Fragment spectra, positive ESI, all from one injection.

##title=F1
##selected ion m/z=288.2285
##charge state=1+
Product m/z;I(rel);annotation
84.0809;100;C5H10N+
129.1021;26;C6H13N2O+
288.2287;17;C14H30N3O3+ precursor
70.0655;16;C4H8N+
86.0965;9;C5H12N+
271.2014;7;C14H27N2O3+
175.1191;6;
101.1075;4;
160.1330;3;
271.1754;2;
Result: Ion C14H30N3O3+, likely [M+H]+ of C14H29N3O3; structure open. Likely class: Carboxylic acids and derivatives. Observed at 447 s.
Chance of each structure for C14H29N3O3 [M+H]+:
  0.35 CCOC(=O)C(CC(C)C)NC(=O)C(N)CCCCN
  0.04 CCOC(=O)C(NC(=O)C(N)CCCCN)C(C)CC (in silico)
  0.61 none of these

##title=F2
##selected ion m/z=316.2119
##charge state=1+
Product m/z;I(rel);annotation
102.0913;100;C5H12NO+
316.2112;46;C16H30NO5+ precursor
123.1167;22;C9H15+
81.0700;10;C6H9+
86.0965;8;C5H12N+
84.0809;6;C5H10N+
115.0389;5;C5H7O3+
128.1069;4;
199.1805;2;
70.0654;2;
Result: Ion C16H30NO5+, likely [M+H]+ of C16H29NO5; structure open. Observed at 460 s.
Chance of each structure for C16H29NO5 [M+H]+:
  0.11 COC(=O)CCC(=O)OCCN1C(C)(C)CC(O)CC1(C)C
  0.03 CC1(C)CC(OC(=O)CCCC(=O)O)CC(C)(C)N1CCO (in silico)
  0.03 COC(=O)CCC(=O)OC1CC(C)(C)N(CCO)C(C)(C)C1 (in silico)
  0.83 none of these

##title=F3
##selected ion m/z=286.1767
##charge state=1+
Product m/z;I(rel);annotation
116.0706;100;C5H10NO2+
173.0920;78;C7H13N2O3+
70.0654;76;C4H8N+
86.0965;49;C5H12N+
127.0864;18;C6H11N2O+
84.0809;10;C5H10N+
155.0816;8;C7H11N2O2+
171.1126;5;C8H15N2O2+
286.1766;5;C13H24N3O4+ precursor
129.1023;5;C6H13N2O+
143.1182;4;
241.1548;4;
96.9951;3;
136.0755;3;
Result: Ion C13H24N3O4+, likely [M+H]+ of C13H23N3O4; structure open. Observed at 445 s.
Chance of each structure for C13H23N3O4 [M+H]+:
  0.15 Gly-Pro-Ile, CCC(C)C(NC(=O)C1CCCN1C(=O)CN)C(=O)O
  0.10 Gly-Pro-Leu, CC(C)CC(NC(=O)C1CCCN1C(=O)CN)C(=O)O
  0.75 none of these

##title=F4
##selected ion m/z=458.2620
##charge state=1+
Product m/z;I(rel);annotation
70.0655;100;C4H8N+
86.0965;51;C5H12N+
141.1020;39;C7H13N2O+
169.0976;35;C8H13N2O2+
458.2588;25;C20H36N5O7+ precursor
183.1495;22;C10H19N2O+
159.0764;14;C6H11N2O3+
387.2231;11;C17H31N4O6+
339.2017;9;C16H27N4O4+
84.0807;8;C5H10N+
129.1022;8;C6H13N2O+
217.1184;8;C9H17N2O4+
164.1078;6;C10H14NO+
434.1154;6;
Result: Ion C20H36N5O7+, likely [M+H]+ of C20H35N5O7; structure open. Likely class: Polypeptides. Observed at 448 s.

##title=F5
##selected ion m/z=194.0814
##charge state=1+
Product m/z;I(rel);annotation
135.0440;100;C8H7O2+
166.0862;14;C9H12NO2+
107.0491;12;C7H7O+
87.0441;12;C4H7O2+
108.0444;9;C6H6NO+
136.0756;9;C8H10NO+
120.0808;4;C8H10N+
80.0498;2;
148.0759;2;
Result: Ion formula C10H12NO3+; adduct and structure open. Observed at 502 s.

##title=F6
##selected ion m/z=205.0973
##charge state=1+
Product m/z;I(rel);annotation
146.0599;100;C9H8NO+
188.0704;81;C11H10NO2+
118.0650;28;C8H8N+
144.0807;19;C10H10N+
159.0916;10;C10H11N2+
132.0807;8;C9H10N+
170.0599;7;C11H8NO+
143.0729;3;
142.0650;3;C10H8N+
130.0650;2;C9H8N+
Result: Level 2: Tryptophan | C11H12N2O2 | [M+H]+ | NC(Cc1c[nH]c2ccccc12)C(=O)O Ambiguous: O=C(O)CNCc1c[nH]c2ccccc12 fits too. Class: Organoheterocyclic compounds > Indoles and derivatives. Observed at 450 s.

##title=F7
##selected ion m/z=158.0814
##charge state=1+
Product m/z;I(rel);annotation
112.0756;100;C6H10NO+
158.0811;89;C7H12NO3+ precursor
84.0445;46;C4H6NO+
125.0025;22;
97.0076;14;
106.9919;8;
128.9507;8;
146.9612;7;
130.0863;6;C6H12NO2+
135.9454;4;
130.0498;3;
72.9374;3;
153.9558;3;
90.9477;3;
Result: Ion formula C7H12NO3+; adduct and structure open. Observed at 459 s.

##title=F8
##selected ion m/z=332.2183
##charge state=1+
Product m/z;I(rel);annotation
86.0966;100;C5H12N+
146.1176;60;C7H16NO2+
72.0811;37;C4H10N+
141.0660;30;C6H9N2O2+
201.1229;29;C9H17N2O3+
173.1286;28;C8H17N2O2+
159.0768;27;C6H11N2O3+
102.0549;25;C4H8NO2+
128.1069;21;C7H14NO+
238.9896;16;
233.1502;14;C10H21N2O4+
187.0711;14;C7H11N2O4+
74.0602;13;C3H8NO+
143.1182;11;C7H15N2O+
Result: Ion C15H30N3O5+, likely [M+H]+ of C15H29N3O5; structure open. Observed at 468 s.
Chance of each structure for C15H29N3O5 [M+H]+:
  0.07 Ser-Ile-Ile, CCC(C)C(NC(=O)C(NC(=O)C(N)CO)C(C)CC)C(=O)O
  0.04 Thr-Val-Leu, CC(C)CC(NC(=O)C(NC(=O)C(N)C(C)O)C(C)C)C(=O)O
  0.89 none of these

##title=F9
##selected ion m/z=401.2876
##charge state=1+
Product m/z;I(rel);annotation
401.2867;100;C18H37N6O4+ precursor
70.0654;60;C4H8N+
211.1554;35;C10H19N4O+
86.0965;28;C5H12N+
112.0869;20;C5H10N3+
169.1335;13;C9H17N2O+
384.2576;11;
288.2025;11;C12H26N5O3+
72.0810;10;C4H10N+
157.1084;9;C6H13N4O+
146.1171;7;C7H16NO2+
196.1434;5;
115.0864;5;C5H11N2O+
71.0494;5;C4H7O+
Result: Ion C18H37N6O4+, likely [M+H]+ of C18H36N6O4; structure open. Likely class: Polypeptides. Observed at 457 s.

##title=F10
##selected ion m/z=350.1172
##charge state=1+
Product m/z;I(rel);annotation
106.0651;100;C7H8N+
160.0426;19;C6H10NO2S+
174.0549;18;C10H8NO2+
192.0477;17;C10H10NOS+
114.0008;11;C4H4NOS+
70.0654;9;C4H8N+
114.0372;8;C5H8NS+
86.0964;7;
164.0531;7;C9H10NS+
118.0652;6;C8H8N+
79.0544;5;C6H7+
143.0943;4;
146.0598;4;C9H8NO+
120.0808;3;
Result: [M+H]+ of Ampicillin (C16H19N3O4S); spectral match. CC1(C)SC2C(N=C(O)C(N)c3ccccc3)C(=O)N2C1C(=O)O. Class: Organoheterocyclic compounds / Lactams. Observed at 470 s.

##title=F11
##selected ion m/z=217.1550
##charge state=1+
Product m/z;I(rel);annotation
72.0811;100;C4H10N+
118.0862;23;C5H12NO2+
86.0965;11;C5H12N+
194.9412;8;
184.9566;7;
212.9515;5;
166.9458;4;
158.0293;4;
217.1554;3;C10H21N2O3+ precursor
84.0809;2;
Result: Ion C10H21N2O3+, likely [M+H]+ of C10H20N2O3; structure open. Observed at 436 s.

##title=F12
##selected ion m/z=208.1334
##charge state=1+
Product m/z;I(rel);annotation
149.0597;100;C9H9O2+
208.1332;52;C12H18NO2+ precursor
107.0491;26;C7H7O+
184.9560;13;
203.9381;11;
166.9457;9;
189.9618;8;
184.9698;6;
105.0697;6;C8H9+
185.9278;5;
186.9349;4;
174.9853;4;
202.9674;2;
Result: Ion formula C12H18NO2+; adduct and structure open. Observed at 432 s.
Chance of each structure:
  0.10 C[N+](C)(C)Cc1ccc(CC(=O)O)cc1 as [M]+ (in silico)
  0.05 Phenylalanine betaine, C[N+](C)(C)C(Cc1ccccc1)C(=O)[O-] as [M]+
  0.85 none of these

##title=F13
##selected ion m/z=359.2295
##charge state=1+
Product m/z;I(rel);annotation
72.0810;100;C4H10N+
86.0964;47;C5H12N+
228.1343;42;C10H18N3O3+
143.1182;16;C7H15N2O+
211.1073;16;C10H15N2O3+
117.1018;13;C5H13N2O+
242.1501;12;C11H20N3O3+
70.0655;12;C4H8N+
132.1015;11;C6H14NO2+
84.0444;10;C4H6NO+
171.1128;9;C8H15N2O2+
83.0602;8;C4H7N2+
84.0806;8;C5H10N+
260.1622;7;
Result: Ion C16H31N4O5+, likely [M+H]+ of C16H30N4O5; structure open. Observed at 466 s.

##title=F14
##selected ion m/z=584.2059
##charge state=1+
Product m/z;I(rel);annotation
325.0999;100;
147.0587;53;C5H11N2OS+
231.0430;29;C8H11N2O4S+
177.0327;22;
118.0319;15;C4H8NOS+
149.0744;15;C5H13N2OS+
454.1426;14;C15H28N5O7S2+
130.0321;10;C5H8NOS+
436.1323;8;C15H26N5O6S2+
209.0045;8;
437.1533;7;C16H29N4O6S2+
131.0447;7;C4H7N2O3+
293.0989;7;
130.0498;6;C5H8NO3+
Result: Ion C21H38N5O10S2+, likely [M+H]+ of C21H37N5O10S2; structure open. Observed at 472 s.
Chance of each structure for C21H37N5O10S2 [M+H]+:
  0.23 CC(C)(CO)C(O)C(=O)NCCC(=O)NCCSSCC(NC(=O)CCC(N)C(=O)O)C(=O)NCC(=O)O (in silico)
  0.77 none of these

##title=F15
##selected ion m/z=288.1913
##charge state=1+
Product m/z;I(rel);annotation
129.1021;100;C6H13N2O+
72.0810;89;C4H10N+
86.0965;51;C5H12N+
157.0971;30;C7H13N2O2+
132.1019;20;C6H14NO2+
143.1180;16;C7H15N2O+
189.1231;13;C8H17N2O3+
70.0654;8;C4H8N+
157.1335;7;C8H17N2O+
84.0809;4;
118.0863;3;
171.1128;3;
175.1067;2;
144.0804;2;
Result: Ion C13H26N3O4+, likely [M+H]+ of C13H25N3O4; structure open. Observed at 463 s.
Chance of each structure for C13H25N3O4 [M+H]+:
  0.32 Gly-Val-Leu, CC(C)CC(NC(=O)C(NC(=O)CN)C(C)C)C(=O)O
  0.07 Gly-Val-Ile, CCC(C)C(NC(=O)C(NC(=O)CN)C(C)C)C(=O)O
  0.61 none of these

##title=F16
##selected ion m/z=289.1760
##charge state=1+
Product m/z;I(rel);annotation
86.0965;100;C5H12N+
176.0915;64;C7H14NO4+
158.0813;44;C7H12NO3+
129.1022;21;C6H13N2O+
84.0446;20;C4H6NO+
84.0808;15;C5H10N+
289.1757;13;C13H25N2O5+ precursor
102.0550;13;C4H8NO2+
90.9766;9;
146.1172;7;C7H16NO2+
70.0654;6;C4H8N+
147.1210;5;
87.0998;4;
226.0120;4;
Result: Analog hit: Leu-Glu | CC(C)CC(N)C(=O)NC(CCC(=O)O)C(=O)O | [M+H]+ | delta +28.0313 | +C2H4. So [M+H]+ of C13H24N2O5. The formula is firmer than the structure. Observed at 469 s.

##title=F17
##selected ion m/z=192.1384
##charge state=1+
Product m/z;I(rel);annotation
133.0647;100;C9H9O+
192.1382;92;C12H18NO+ precursor
105.0698;52;C8H9+
184.9564;5;
166.9457;4;
Result: Ion formula C12H18NO+; adduct and structure open. Observed at 439 s.
Chance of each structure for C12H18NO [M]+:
  0.41 (4-acetylphenyl)methyl-trimethylazanium, CC(=O)c1ccc(C[N+](C)(C)C)cc1
  0.59 none of these

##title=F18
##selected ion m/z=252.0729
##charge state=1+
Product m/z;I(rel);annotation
252.0725;100;C9H10N5O4+ precursor
162.0774;85;C7H8N5+
192.0513;38;C7H6N5O2+
136.0618;33;C5H6N5+
188.0563;15;C8H6N5O+
206.0669;13;C8H8N5O2+
234.0615;12;C9H8N5O3+
148.0615;7;C6H6N5+
216.0513;4;C9H6N5O2+
104.1074;4;
121.0506;3;C5H5N4+
121.0845;3;
137.0464;3;
248.8612;3;
Result: Ion formula C9H10N5O4+; adduct and structure open. Observed at 488 s.

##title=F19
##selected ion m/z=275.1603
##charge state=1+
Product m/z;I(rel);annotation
86.0965;100;C5H12N+
162.0760;33;C6H12NO4+
116.0706;19;C5H10NO2+
275.1600;6;C12H23N2O5+ precursor
88.0392;5;C3H6NO2+
72.0811;5;C4H10N+
102.0552;4;
84.0807;4;
81.0700;2;
188.0702;2;
70.0653;2;
Result: Ion C12H23N2O5+, likely [M+H]+ of C12H22N2O5; structure open. Likely class: Carboxylic acids and derivatives. Observed at 461 s.

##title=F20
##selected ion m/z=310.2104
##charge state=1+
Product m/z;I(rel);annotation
310.2103;100;C14H29N3NaO3+ precursor
70.0655;15;C4H8N+
72.0811;13;C4H10N+
86.0966;12;C5H12N+
120.0807;11;C8H10N+
84.0444;9;C4H6NO+
84.0812;8;C5H10N+
180.9843;5;
Result: Ion C14H29N3NaO3+, likely [M+Na]+ of C14H29N3O3; structure open. Likely class: Carboxylic acids and derivatives. Another ion of the same compound would help confirm this. Observed at 447 s.

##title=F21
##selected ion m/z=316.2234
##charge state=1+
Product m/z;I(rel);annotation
86.0965;100;C5H12N+
157.1336;46;C8H17N2O+
185.1283;28;C9H17N2O2+
132.1018;13;C6H14NO2+
203.1389;12;C9H19N2O3+
Result: Ion C15H30N3O4+, likely [M+H]+ of C15H29N3O4; structure open. Observed at 478 s.
Chance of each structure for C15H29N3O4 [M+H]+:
  0.13 Leu-Ala-Leu, CC(C)CC(N)C(=O)NC(C)C(=O)NC(CC(C)C)C(=O)O
  0.87 none of these

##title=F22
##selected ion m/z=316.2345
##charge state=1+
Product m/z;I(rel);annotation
70.0654;100;C4H8N+
316.2355;75;C14H30N5O3+ precursor
116.0706;41;C5H10NO2+
86.0965;31;C5H12N+
173.1284;22;C8H17N2O2+
299.2080;15;C14H27N4O3+
112.0867;15;C5H10N3+
116.1068;8;C6H14NO+
157.1088;5;C6H13N4O+
256.2015;5;C13H26N3O2+
257.1865;5;C13H25N2O3+
140.0821;5;C6H10N3O+
88.0759;4;C4H10NO+
144.1023;4;C7H14NO2+
Result: Ion C14H30N5O3+, likely [M+H]+ of C14H29N5O3; structure open. Likely class: Carboxylic acids and derivatives. Observed at 452 s.
Chance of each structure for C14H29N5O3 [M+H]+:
  0.13 CCOC(=O)C(NC(=O)C(N)CCCN=C(N)N)C(C)CC (in silico)
  0.87 none of these

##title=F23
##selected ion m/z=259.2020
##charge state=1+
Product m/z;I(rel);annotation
86.0965;100;C5H12N+
72.0810;54;C4H10N+
160.1332;35;C8H18NO2+
146.1175;31;C7H16NO2+
259.2017;8;C13H27N2O3+ precursor
185.1647;6;C10H21N2O+
188.0820;5;
232.0720;4;
Result: Ion C13H27N2O3+, likely [M+H]+ of C13H26N2O3; structure open. Likely class: Carboxylic acids and derivatives. Observed at 493 s.
Chance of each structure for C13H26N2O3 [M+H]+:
  0.13 CCOC(=O)C(NC(=O)C(N)C(C)C)C(C)CC (in silico)
  0.87 none of these

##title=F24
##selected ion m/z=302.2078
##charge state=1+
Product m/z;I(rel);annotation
86.0965;100;C5H12N+
143.1178;48;C7H15N2O+
171.1128;16;C8H15N2O2+
132.1019;14;C6H14NO2+
189.1233;10;C8H17N2O3+
75.0555;5;C2H7N2O+
159.0922;3;
72.0809;2;
Result: Ion C14H28N3O4+, likely [M+H]+ of C14H27N3O4; structure open. Observed at 478 s.
Chance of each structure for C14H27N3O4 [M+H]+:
  0.13 CC(C)CC(N)C(=O)NCC(=O)NC(CC(C)C)C(=O)O
  0.08 Leu-Gly-Ile, CCC(C)C(NC(=O)CNC(=O)C(N)CC(C)C)C(=O)O
  0.07 Ile-Gly-Leu, CCC(C)C(N)C(=O)NCC(=O)NC(CC(C)C)C(=O)O
  0.05 Ile-Gly-Ile, CCC(C)C(N)C(=O)NCC(=O)NC(C(=O)O)C(C)CC
  0.67 none of these

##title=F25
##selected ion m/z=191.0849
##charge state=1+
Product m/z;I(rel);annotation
114.0549;100;C5H8NO2+
103.0212;79;C4H7OS+
120.0477;68;C4H10NOS+
149.0743;54;C5H13N2OS+
191.0847;38;C7H15N2O2S+ precursor
72.0447;27;C3H6NO+
102.0372;23;C4H8NS+
132.0479;19;C5H10NOS+
131.0638;15;C5H11N2S+
78.0373;15;C2H8NS+
114.0376;14;C5H8NS+
174.0583;13;C7H12NO2S+
167.0168;11;
86.0602;5;C4H8NO+
Result: Ion C7H15N2O2S+, likely [M+H]+ of C7H14N2O2S; structure open. Likely class: Carboxylic acids and derivatives. Observed at 501 s.
Chance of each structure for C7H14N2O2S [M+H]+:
  0.38 S-[2-(3-aminopropanoylamino)ethyl] ethanethioate, CC(=O)SCCNC(=O)CCN
  0.04 CC(=O)NCCC(=O)SCCN (in silico)
  0.58 none of these

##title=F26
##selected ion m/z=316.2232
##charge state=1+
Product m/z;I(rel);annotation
86.0965;100;C5H12N+
72.0811;72;C4H10N+
116.0706;52;C5H10NO2+
171.1491;40;C9H19N2O+
70.0654;34;C4H8N+
173.1280;26;C8H17N2O2+
199.1809;25;C11H23N2O+
199.1443;19;C10H19N2O2+
130.0863;15;C6H12NO2+
227.1752;8;C12H23N2O2+
217.1557;6;C10H21N2O3+
97.1243;5;
201.1230;5;C9H17N2O3+
84.0811;5;C5H10N+
Result: Ion C15H30N3O4+, likely [M+H]+ of C15H29N3O4; structure open. Observed at 457 s.

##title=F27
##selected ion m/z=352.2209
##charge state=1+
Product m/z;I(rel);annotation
159.0917;100;C10H11N2+
352.2209;70;C16H31N3NaO4+ precursor
144.0808;49;C10H10N+
335.1384;39;
130.0652;39;C9H8N+
132.0808;38;C9H10N+
170.0603;19;C11H8NO+
146.0600;17;C9H8NO+
120.0809;16;C8H10N+
142.0648;5;C10H8N+
160.0757;5;C10H10NO+
115.0540;3;
117.0568;3;
307.1431;2;
Result: Ion C16H31N3NaO4+, likely [M+Na]+ of C16H31N3O4; structure open. Another ion of the same compound would help confirm this. Observed at 498 s.

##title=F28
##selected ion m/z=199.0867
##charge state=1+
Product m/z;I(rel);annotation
181.0759;100;C12H9N2+
199.0865;44;C12H11N2O+ precursor
72.0810;11;
154.0651;7;C11H8N+
125.0024;3;
Result: Ion C12H11N2O+, likely [M+H]+ of C12H10N2O; structure open. Observed at 473 s.
Chance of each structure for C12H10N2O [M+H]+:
  0.18 OCc1nccc2c1[nH]c1ccccc12
  0.09 9H-pyrido[3,4-b]indol-3-ylmethanol, OCc1cc2c(cn1)[nH]c1ccccc12
  0.73 none of these

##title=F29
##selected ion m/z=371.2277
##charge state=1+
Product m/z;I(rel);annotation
89.0598;100;C4H9O2+
133.0858;57;C6H13O3+
177.1121;15;C8H17O4+
87.0442;5;C4H7O2+
371.2270;4;C16H35O9+ precursor
86.0963;4;
70.0655;3;
288.1823;3;
361.3504;3;
184.8634;2;
117.9659;2;
175.0957;2;
Result: [M+H]+ of C16H34O9: Octaethylene glycol, OCCOCCOCCOCCOCCOCCOCCOCCO. Likely class: Organooxygen compounds. Observed at 485 s.
Chance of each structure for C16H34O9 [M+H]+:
  0.91 Octaethylene glycol, OCCOCCOCCOCCOCCOCCOCCOCCO
  0.09 none of these

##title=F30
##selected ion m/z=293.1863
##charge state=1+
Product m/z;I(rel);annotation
120.0808;100;C8H10N+
146.1175;28;C7H16NO2+
72.0810;15;C4H10N+
86.0965;11;C5H12N+
194.1168;7;C11H16NO2+
293.1862;5;C16H25N2O3+ precursor
219.1494;4;C13H19N2O+
132.0654;3;
160.0603;3;
103.0541;3;
Result: Ion C16H25N2O3+, likely [M+H]+ of C16H24N2O3; structure open. Observed at 503 s.
Chance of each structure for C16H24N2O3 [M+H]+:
  0.46 COC(=O)C(CC(C)C)NC(=O)C(N)Cc1ccccc1
  0.07 COC(=O)C(Cc1ccccc1)NC(=O)C(N)CC(C)C
  0.03 CCC(C)C(NC(=O)C(N)Cc1ccccc1)C(=O)OC (in silico)
  0.44 none of these

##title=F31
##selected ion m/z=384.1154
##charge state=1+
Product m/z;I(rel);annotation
252.0727;100;C9H10N5O4+
162.0774;21;C7H8N5+
384.1148;15;C14H18N5O8+ precursor
136.0617;15;C5H6N5+ protonated adenine
188.0566;13;C8H6N5O+
234.0622;11;C9H8N5O3+
192.0514;10;C7H6N5O2+
206.0673;7;C8H8N5O2+
148.0619;3;C6H6N5+
106.0652;2;
Result: [M+H]+, C14H17N5O8, O=C(O)CC(Nc1ncnc2c1ncn2C1OC(CO)C(O)C1O)C(=O)O, S-N6-succinyladenosine [level 2] Stereochemistry is not determined. Compound class: Purine nucleosides. Observed at 487 s.

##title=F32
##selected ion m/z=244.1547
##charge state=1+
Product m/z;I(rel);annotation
85.0285;100;C4H5O2+
244.1541;21;C12H22NO4+ precursor
185.0810;20;C9H13O4+
86.0964;11;C5H12N+
83.0494;10;C5H7O+
84.0809;8;C5H10N+
70.0654;6;C4H8N+
129.1022;5;
101.0594;3;
220.9052;3;
72.0810;3;
116.0704;2;
Result: Ion formula C12H22NO4+; adduct and structure open. Likely class: Fatty Acyls. Observed at 441 s.

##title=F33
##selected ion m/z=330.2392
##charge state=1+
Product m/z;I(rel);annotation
86.0965;100;C5H12N+
157.1335;57;C8H17N2O+
146.1175;46;C7H16NO2+
185.1282;14;C9H17N2O2+
72.0810;13;C4H10N+
160.1329;10;C8H18NO2+
217.1560;5;
143.1179;4;
229.8537;3;
136.0615;3;
168.0744;3;
Result: Ion C16H32N3O4+, likely [M+H]+ of C16H31N3O4; structure open. Observed at 498 s.

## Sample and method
Organisms in the study include: Penicillium, Ampelomyces
Instrument: Q Exactive
Material: fungal mycelium culture extract
Method: Q Exactive, Scherzo column
Time: 1 week
Study: Fungal symbiont annotation validation
